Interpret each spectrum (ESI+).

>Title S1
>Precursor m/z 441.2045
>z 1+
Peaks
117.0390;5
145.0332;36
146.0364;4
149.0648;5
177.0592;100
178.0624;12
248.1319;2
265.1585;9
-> [M+H]+, C24H28N2O6, COc1cc(C=CC(=O)NCCCCNC(=O)C=Cc2ccc(O)c(OC)c2)ccc1O, Diferuloyl putrescine [level 2]. Belongs to Benzenoids > Phenols. RT = 4.3 min

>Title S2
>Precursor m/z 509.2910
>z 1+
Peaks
85.0344;21
126.0271;36
180.1067;16 [C7H18NO2S+]
259.1944;25
297.2087;16 [C17H29O4+]
330.1777;16 [C16H28NO4S+]
384.2773;89 [C21H38NO5+]
385.1432;15
385.2799;20
509.2915;100 [precursor]
-> Likely formula C23H44N2O8S ([M+H]+, ion C23H45N2O8S+). Class: Fatty Acyls. RT = 4.4 min.
Chance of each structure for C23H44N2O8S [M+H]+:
- 22% C[N+](C)(C)CC(CC(=O)[O-])OC(=O)CCCCCCCCCCCCC(=O)NCCS(=O)(=O)O (in silico)
- 78% not listed

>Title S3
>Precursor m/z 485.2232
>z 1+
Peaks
209.1362;59 [C13H21S+]
227.1470;24 [C13H23OS+]
311.2050;41
333.2274;42
351.1868;40 [C16H31O6S+]
351.2379;69
359.1638;49
369.1999;37 [C16H33O7S+]
369.2473;100 [C21H37O3S+]
370.2484;38
-> Composition C24H37O8S+; not identified further. Class: Steroids and steroid derivatives. RT = 4.5 min

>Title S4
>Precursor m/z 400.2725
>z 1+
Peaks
85.0336;9
119.0908;8
144.1056;7
175.1527;15
203.1478;15
221.1568;20 [C14H21O2+]
331.2116;100 [C17H31O6+]
332.2144;8
398.2598;10
400.2726;38 [precursor]
-> Composition C21H38NO6+; not identified further. RT = 4.7 min

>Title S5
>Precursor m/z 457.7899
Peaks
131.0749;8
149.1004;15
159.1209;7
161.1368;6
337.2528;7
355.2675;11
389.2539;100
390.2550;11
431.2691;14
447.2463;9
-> Unknown. RT = 5.0 min

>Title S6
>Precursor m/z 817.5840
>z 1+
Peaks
159.1221;6
337.2568;14 [C24H33O+]
338.2593;4
355.2667;100 [C24H35O2+]
356.2702;28
357.2736;4
373.2770;79 [C24H37O3+]
374.2806;22
391.2875;27 [C24H39O4+]
392.2910;8
-> Tentative composition C48H81O10+. RT = 5.2 min.
Chance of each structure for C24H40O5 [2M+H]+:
- 30% cholic acid, CC(CCC(=O)O)C1CCC2C3C(O)CC4CC(O)CCC4(C)C3CC(O)C12C
- 70% not listed

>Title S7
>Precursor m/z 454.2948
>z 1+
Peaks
81.0771;16
133.1059;15
135.1219;14
155.0167;18
161.1384;14
173.1362;14
185.1350;13 [C14H17+]
282.2825;17 [C18H36NO+]
313.2760;100 [C19H37O3+]
314.2774;29
-> Lipid: LPE 16:0 (C21H44NO7P, [M+H]+). RT = 6.6 min

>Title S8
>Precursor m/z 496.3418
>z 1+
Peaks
86.1027;5
104.1124;21
125.0046;6
184.0775;100 [C12H10NO+]
185.0815;7
258.1123;3
313.2765;4
478.3320;4 [C24H49NO6P+]
496.3415;17 [precursor]
-> Composition C24H51NO7P+; not identified further. Class: Glycerophospholipids. RT = 6.6 min

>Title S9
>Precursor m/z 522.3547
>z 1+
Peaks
86.1010;5
104.1124;27
125.0057;6
131.0754;4
184.0776;100 [C12H10NO+]
185.0809;8
339.2924;4 [C21H39O3+]
504.3463;5 [C26H51NO6P+]
519.3043;3
522.3572;24 [precursor]
-> LPC 18:1, C26H52NO7P, [M+H]+ (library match). Belongs to lysophosphatidylcholine. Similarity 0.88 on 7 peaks. RT = 6.8 min

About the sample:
Sample origin: Mus musculus
Mass spectrometer: impact
Sample: infection phase: post; time: day 90 post-infection; material: feces; health: Chagas disease (infected); latitude and longitude as deposited: 32.84 N, 117.26 W; treatment: Trypanosoma cruzi infection (CL+Luc); extract: 50% methanol; method: LC-MS C18 positive ESI, maXis Impact
MassIVE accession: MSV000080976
